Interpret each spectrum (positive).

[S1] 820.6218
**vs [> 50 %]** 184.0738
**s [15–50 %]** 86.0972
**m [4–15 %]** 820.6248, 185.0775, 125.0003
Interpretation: Lipid: PC O-40:6 (C48H86NO7P, [M+H]+). Observed at 789 s.
Peak assignments: 86.0972: C5H12N+; 125.0003: C2H6O4P+; 184.0738: C5H15NO4P+; 820.6248: precursor

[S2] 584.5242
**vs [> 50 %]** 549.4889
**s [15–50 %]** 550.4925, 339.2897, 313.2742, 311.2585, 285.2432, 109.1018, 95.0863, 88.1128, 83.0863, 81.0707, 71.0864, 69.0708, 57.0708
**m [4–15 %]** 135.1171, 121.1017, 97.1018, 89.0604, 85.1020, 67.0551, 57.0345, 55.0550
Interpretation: The ion is C35H70NO5+. Likely class: Glycerolipids. Estimated probability 1.00. Observed at 806 s.
Peak assignments: 55.0550: C4H7+; 57.0345: C3H5O+; 57.0708: C4H9+; 67.0551: C5H7+; 69.0708: C5H9+; 71.0864: C5H11+; 81.0707: C6H9+; 83.0863: C6H11+; 85.1020: C6H13+; 95.0863: C7H11+; 97.1018: C7H13+; 109.1018: C8H13+; 121.1017: C9H13+; 135.1171: C10H15+; 285.2432: C17H33O3+; 311.2585: C19H35O3+; 313.2742: C19H37O3+; 339.2897: C21H39O3+; 549.4889: C35H65O4+ (loss of H2O + NH3)

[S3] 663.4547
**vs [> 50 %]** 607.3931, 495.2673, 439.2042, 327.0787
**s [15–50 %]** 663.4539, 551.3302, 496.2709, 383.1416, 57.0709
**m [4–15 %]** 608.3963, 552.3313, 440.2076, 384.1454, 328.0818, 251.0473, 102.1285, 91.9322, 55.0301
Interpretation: [M+H]+, C42H63O4P, c1c(C(C)(C)C)ccc(OP(=O)(Oc2ccc(C(C)(C)C)cc2C(C)(C)C)Oc2ccc(C(C)(C)C)cc2C(C)(C)C)c1C(C)(C)C, Tris(2,4-di-tert-butylphenyl)phosphate [level 2]. Observed at 797 s.
Peak assignments: 327.0787: C18H16O4P+; 383.1416: C22H24O4P+; 439.2042: C26H32O4P+; 495.2673: C30H40O4P+ (loss of C12H24); 551.3302: C34H48O4P+ (loss of C8H16); 607.3931: C38H56O4P+ (loss of C4H8); 663.4539: precursor

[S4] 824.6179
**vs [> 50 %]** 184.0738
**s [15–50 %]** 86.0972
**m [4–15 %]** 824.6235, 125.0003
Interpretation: The ion is C47H87NO8P+. Estimated probability 0.99. Observed at 786 s.
Peak assignments: 86.0972: C5H12N+; 125.0003: C2H6O4P+; 184.0738: C5H15NO4P+; 824.6235: precursor

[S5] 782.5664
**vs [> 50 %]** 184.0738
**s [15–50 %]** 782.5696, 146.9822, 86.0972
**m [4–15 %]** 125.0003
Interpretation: The ion is C42H82NNaO8P+. Likely class: Glycerophospholipids. Estimated probability 0.95. Observed at 792 s.
Peak assignments: 86.0972: C5H12N+; 146.9822: C2H5NaO4P+; 782.5696: precursor

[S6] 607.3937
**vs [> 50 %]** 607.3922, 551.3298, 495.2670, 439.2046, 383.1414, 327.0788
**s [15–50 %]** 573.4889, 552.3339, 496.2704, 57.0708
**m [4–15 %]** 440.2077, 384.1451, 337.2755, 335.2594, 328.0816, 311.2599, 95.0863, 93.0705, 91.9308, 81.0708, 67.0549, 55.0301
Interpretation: Ion C38H56O4P+, likely [M+H]+ of C38H55O4P; structure open. Likely class: Organic phosphoric acids and derivatives. Estimated probability 0.93. Observed at 787 s.
Structure candidates for C38H55O4P [M+H]+, most likely first: 0.15 CC(C)(C)c1ccc(OP(=O)(Oc2ccc(C(C)(C)C)cc2C(C)(C)C)Oc2ccc(C(C)(C)C)cc2C(C)(C)C)cc1 (in silico); 0.14 (2-tert-butylphenyl) bis(2,4-ditert-butylphenyl) phosphate, CC(C)(C)c1ccc(OP(=O)(Oc2ccccc2C(C)(C)C)Oc2ccc(C(C)(C)C)cc2C(C)(C)C)c(C(C)(C)C)c1; 0.71 none of these
Peak assignments: 57.0708: C4H9+; 67.0549: C5H7+; 81.0708: C6H9+; 93.0705: C7H9+; 95.0863: C7H11+; 327.0788: C18H16O4P+; 383.1414: C22H24O4P+; 439.2046: C26H32O4P+ (loss of C12H24); 495.2670: C30H40O4P+ (loss of C8H16); 551.3298: C34H48O4P+ (loss of C4H8); 607.3922: precursor

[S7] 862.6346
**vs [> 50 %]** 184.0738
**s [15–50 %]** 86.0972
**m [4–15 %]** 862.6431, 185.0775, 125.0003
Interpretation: Lipid: PC 42:6 (C50H88NO8P, [M+H]+). Sum composition; the individual chains are not resolved. Observed at 787 s.
Peak assignments: 86.0972: C5H12N+; 125.0003: C2H6O4P+; 184.0738: C5H15NO4P+; 862.6431: precursor

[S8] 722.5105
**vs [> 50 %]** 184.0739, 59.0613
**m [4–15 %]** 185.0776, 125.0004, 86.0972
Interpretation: Precursor ion composition C41H73NO7P+; no structure assigned. Observed at 799 s.
Peak assignments: 86.0972: C5H12N+; 125.0004: C2H6O4P+; 184.0739: C5H15NO4P+

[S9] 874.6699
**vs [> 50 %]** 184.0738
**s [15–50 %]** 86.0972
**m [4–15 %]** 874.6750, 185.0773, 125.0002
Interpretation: Ion C52H93NO7P+, likely [M+H]+ of C52H92NO7P; structure open. Likely class: Glycerophospholipids. Estimated probability 0.98. Observed at 807 s.
Peak assignments: 86.0972: C5H12N+; 125.0002: C2H6O4P+; 184.0738: C5H15NO4P+; 874.6750: precursor

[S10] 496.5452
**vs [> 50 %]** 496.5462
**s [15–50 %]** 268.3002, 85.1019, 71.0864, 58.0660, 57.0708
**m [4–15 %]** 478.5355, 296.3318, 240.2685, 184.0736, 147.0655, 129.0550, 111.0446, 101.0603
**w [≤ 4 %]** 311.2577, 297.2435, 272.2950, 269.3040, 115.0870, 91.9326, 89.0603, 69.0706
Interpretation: Ion C33H70NO+, likely [M+H]+ of C33H69NO; structure open. Estimated probability 0.94. Observed at 791 s.
Peak assignments: 57.0708: C4H9+; 58.0660: C3H8N+; 69.0706: C5H9+; 71.0864: C5H11+; 85.1019: C6H13+; 240.2685: C16H34N+; 268.3002: C18H38N+; 272.2950: C17H38NO+; 296.3318: C20H42N+; 478.5355: C33H68N+ (loss of H2O); 496.5462: precursor

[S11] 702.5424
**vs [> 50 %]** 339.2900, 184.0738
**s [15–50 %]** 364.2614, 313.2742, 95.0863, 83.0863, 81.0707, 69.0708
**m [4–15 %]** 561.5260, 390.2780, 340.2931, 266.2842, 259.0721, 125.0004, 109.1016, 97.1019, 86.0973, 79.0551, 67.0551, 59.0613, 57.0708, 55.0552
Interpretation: The ion is C39H77NO7P+. Likely class: Glycerophospholipids. Estimated probability 1.00. Observed at 802 s.
Peak assignments: 55.0552: C4H7+; 57.0708: C4H9+; 67.0551: C5H7+; 69.0708: C5H9+; 79.0551: C6H7+; 81.0707: C6H9+; 83.0863: C6H11+; 86.0973: C5H12N+; 95.0863: C7H11+; 97.1019: C7H13+; 109.1016: C8H13+; 125.0004: C2H6O4P+; 184.0738: C5H15NO4P+; 266.2842: C18H36N+; 313.2742: C19H37O3+; 339.2900: C21H39O3+; 364.2614: C18H39NO4P+; 390.2780: C20H41NO4P+; 561.5260: C37H69O3+ (loss of C2H8NO4P)

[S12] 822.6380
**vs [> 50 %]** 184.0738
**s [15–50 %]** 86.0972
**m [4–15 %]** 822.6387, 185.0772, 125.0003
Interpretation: Lipid: PC O-40:5 (C48H88NO7P, [M+H]+). Sum composition; the individual chains are not resolved. Observed at 807 s.
Peak assignments: 86.0972: C5H12N+; 125.0003: C2H6O4P+; 184.0738: C5H15NO4P+; 822.6387: precursor

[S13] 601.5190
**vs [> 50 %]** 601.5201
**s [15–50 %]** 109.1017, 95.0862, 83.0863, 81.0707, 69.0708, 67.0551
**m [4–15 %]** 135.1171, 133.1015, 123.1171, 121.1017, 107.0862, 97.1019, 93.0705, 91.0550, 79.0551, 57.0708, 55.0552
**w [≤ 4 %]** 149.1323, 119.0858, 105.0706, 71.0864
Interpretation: Ion C39H69O4+, likely [M+H-H2O]+ of C39H70O5; structure open. Estimated probability 0.91. Observed at 812 s.
Peak assignments: 55.0552: C4H7+; 57.0708: C4H9+; 67.0551: C5H7+; 69.0708: C5H9+; 71.0864: C5H11+; 79.0551: C6H7+; 81.0707: C6H9+; 83.0863: C6H11+; 91.0550: C7H7+; 93.0705: C7H9+; 95.0862: C7H11+; 97.1019: C7H13+; 105.0706: C8H9+; 107.0862: C8H11+; 109.1017: C8H13+; 119.0858: C9H11+; 121.1017: C9H13+; 123.1171: C9H15+; 133.1015: C10H13+; 135.1171: C10H15+; 149.1323: C11H17+; 601.5201: precursor

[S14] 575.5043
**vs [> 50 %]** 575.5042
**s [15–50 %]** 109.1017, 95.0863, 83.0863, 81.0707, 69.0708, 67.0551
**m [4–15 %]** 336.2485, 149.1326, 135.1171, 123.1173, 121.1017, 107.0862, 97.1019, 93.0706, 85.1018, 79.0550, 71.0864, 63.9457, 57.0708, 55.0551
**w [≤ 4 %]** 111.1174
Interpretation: The ion is C37H67O4+. Likely class: Glycerolipids. Estimated probability 1.00. Observed at 809 s.
Peak assignments: 55.0551: C4H7+; 57.0708: C4H9+; 67.0551: C5H7+; 69.0708: C5H9+; 71.0864: C5H11+; 79.0550: C6H7+; 81.0707: C6H9+; 83.0863: C6H11+; 85.1018: C6H13+; 93.0706: C7H9+; 95.0863: C7H11+; 97.1019: C7H13+; 107.0862: C8H11+; 109.1017: C8H13+; 111.1174: C8H15+; 121.1017: C9H13+; 123.1173: C9H15+; 135.1171: C10H15+; 149.1326: C11H17+; 575.5042: precursor

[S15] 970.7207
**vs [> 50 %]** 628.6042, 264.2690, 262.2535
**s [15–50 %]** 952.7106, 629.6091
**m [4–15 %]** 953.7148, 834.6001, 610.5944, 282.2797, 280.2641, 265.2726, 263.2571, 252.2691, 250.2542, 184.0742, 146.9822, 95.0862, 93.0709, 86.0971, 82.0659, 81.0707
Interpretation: Ion C54H100NO13+, likely [M+H]+ of C54H99NO13; structure open. Likely class: Sphingolipids. Estimated probability 0.99. Observed at 801 s.
Peak assignments: 81.0707: C6H9+; 82.0659: C5H8N+; 86.0971: C5H12N+; 93.0709: C7H9+; 95.0862: C7H11+; 184.0742: C9H12O4+•; 250.2542: C17H32N+; 252.2691: C17H34N+; 262.2535: C18H32N+; 264.2690: C18H34N+; 280.2641: C18H34NO+; 282.2797: C18H36NO+; 610.5944: C42H76NO+; 628.6042: C42H78NO2+; 834.6001: C44H84NO13+ (loss of C10H16); 952.7106: C54H98NO12+ (loss of H2O)

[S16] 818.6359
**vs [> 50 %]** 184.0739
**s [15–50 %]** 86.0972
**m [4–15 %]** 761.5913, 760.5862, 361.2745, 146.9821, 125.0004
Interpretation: The ion is C47H90NNaO6P+. This ion alone may not settle the call. Estimated probability 0.97. Observed at 795 s.
Peak assignments: 86.0972: C5H12N+; 146.9821: C2H5NaO4P+

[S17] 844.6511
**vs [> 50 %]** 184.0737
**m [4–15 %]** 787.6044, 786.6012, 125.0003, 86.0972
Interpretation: No annotation. Observed at 787 s.

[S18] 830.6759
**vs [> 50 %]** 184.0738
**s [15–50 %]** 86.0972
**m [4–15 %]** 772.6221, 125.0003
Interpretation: Unassigned. Observed at 810 s.

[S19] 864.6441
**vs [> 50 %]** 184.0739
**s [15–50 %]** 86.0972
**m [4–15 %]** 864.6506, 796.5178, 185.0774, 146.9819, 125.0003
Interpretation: Ion C50H91NO8P+, likely [M+H]+ of C50H90NO8P; structure open. Likely class: Glycerophospholipids. Estimated probability 0.99. Observed at 800 s.
Peak assignments: 86.0972: C5H12N+; 125.0003: C2H6O4P+; 184.0739: C5H15NO4P+; 864.6506: precursor

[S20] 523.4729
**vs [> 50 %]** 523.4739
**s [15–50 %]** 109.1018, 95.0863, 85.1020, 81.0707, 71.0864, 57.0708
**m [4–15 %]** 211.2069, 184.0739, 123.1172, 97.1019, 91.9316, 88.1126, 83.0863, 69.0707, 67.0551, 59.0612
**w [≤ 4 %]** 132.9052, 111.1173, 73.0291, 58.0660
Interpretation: Ion C33H63O4+, likely [M+H-H2O]+ of C33H64O5; structure open. Likely class: Glycerolipids. Estimated probability 0.93. Observed at 803 s.
Peak assignments: 57.0708: C4H9+; 67.0551: C5H7+; 69.0707: C5H9+; 71.0864: C5H11+; 73.0291: C3H5O2+; 81.0707: C6H9+; 83.0863: C6H11+; 85.1020: C6H13+; 95.0863: C7H11+; 97.1019: C7H13+; 109.1018: C8H13+; 111.1173: C8H15+; 123.1172: C9H15+; 211.2069: C14H27O+; 523.4739: precursor

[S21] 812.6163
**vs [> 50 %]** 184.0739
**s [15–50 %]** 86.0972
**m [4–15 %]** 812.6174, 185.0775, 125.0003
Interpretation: Level 3: PC 38:3 | C46H86NO8P | [M+H]+. Sum composition; the individual chains are not resolved. Observed at 799 s.
Peak assignments: 86.0972: C5H12N+; 125.0003: C2H6O4P+; 184.0739: C5H15NO4P+; 812.6174: precursor

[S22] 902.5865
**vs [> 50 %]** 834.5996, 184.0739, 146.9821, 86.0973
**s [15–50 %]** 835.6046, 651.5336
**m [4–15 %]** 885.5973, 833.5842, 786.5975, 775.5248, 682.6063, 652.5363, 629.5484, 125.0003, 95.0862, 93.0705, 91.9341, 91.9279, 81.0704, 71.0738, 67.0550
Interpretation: The ion is C49H86NNaO10P+. This ion alone may not settle the call. Estimated probability 0.92. Observed at 791 s.
Peak assignments: 67.0550: C5H7+; 81.0704: C6H9+; 86.0973: C5H12N+; 93.0705: C7H9+; 95.0862: C7H11+; 146.9821: C2H5NaO4P+

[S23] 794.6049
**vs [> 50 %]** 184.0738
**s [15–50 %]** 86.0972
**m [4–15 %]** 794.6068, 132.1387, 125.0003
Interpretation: Lipid: PC O-38:5 (C46H84NO7P, [M+H]+). Only the total of carbons and double bonds is known. Observed at 793 s.
Peak assignments: 86.0972: C5H12N+; 125.0003: C2H6O4P+; 132.1387: C7H18NO+; 184.0738: C5H15NO4P+; 794.6068: precursor

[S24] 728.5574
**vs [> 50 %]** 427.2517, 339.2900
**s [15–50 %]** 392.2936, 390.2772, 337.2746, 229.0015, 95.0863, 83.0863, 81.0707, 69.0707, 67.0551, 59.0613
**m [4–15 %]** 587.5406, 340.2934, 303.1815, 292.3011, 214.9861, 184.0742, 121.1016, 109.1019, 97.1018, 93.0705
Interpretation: The ion is C41H79NO7P+. Likely class: Glycerophospholipids. Estimated probability 0.98. Observed at 802 s.
Peak assignments: 67.0551: C5H7+; 69.0707: C5H9+; 81.0707: C6H9+; 83.0863: C6H11+; 93.0705: C7H9+; 95.0863: C7H11+; 97.1018: C7H13+; 109.1019: C8H13+; 121.1016: C9H13+; 184.0742: C5H15NO4P+; 292.3011: C20H38N+; 337.2746: C21H37O3+; 339.2900: C21H39O3+; 390.2772: C20H41NO4P+; 392.2936: C20H43NO4P+; 427.2517: C22H38NO5P+•; 587.5406: C39H71O3+ (loss of C2H8NO4P)

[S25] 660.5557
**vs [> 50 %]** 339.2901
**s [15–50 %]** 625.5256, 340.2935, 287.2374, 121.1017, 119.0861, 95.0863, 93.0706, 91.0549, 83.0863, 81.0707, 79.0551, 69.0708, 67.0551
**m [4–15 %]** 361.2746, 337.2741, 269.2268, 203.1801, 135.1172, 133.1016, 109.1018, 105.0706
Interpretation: Fragments are those of a diacylglycerol. Mass fits DG 18:1_20:4, C41H70O5, as [M+NH4]+. Observed at 806 s.
Peak assignments: 67.0551: C5H7+; 69.0708: C5H9+; 79.0551: C6H7+; 81.0707: C6H9+; 83.0863: C6H11+; 91.0549: C7H7+; 93.0706: C7H9+; 95.0863: C7H11+; 105.0706: C8H9+; 109.1018: C8H13+; 119.0861: C9H11+; 121.1017: C9H13+; 133.1016: C10H13+; 135.1172: C10H15+; 203.1801: C15H23+; 269.2268: C20H29+; 287.2374: C20H31O+; 337.2741: C21H37O3+; 339.2901: C21H39O3+; 361.2746: C23H37O3+; 625.5256: C41H69O4+ (loss of H2O + NH3)

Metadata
Source: Homo sapiens
MS platform: Q-Exactive
Study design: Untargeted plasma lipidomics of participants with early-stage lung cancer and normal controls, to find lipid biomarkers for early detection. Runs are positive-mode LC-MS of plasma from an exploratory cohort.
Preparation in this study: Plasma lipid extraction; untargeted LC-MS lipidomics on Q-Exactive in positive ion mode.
Clinical group: normal control
Method: positive mode LC-MS, Q-Exactive
Material: plasma
Data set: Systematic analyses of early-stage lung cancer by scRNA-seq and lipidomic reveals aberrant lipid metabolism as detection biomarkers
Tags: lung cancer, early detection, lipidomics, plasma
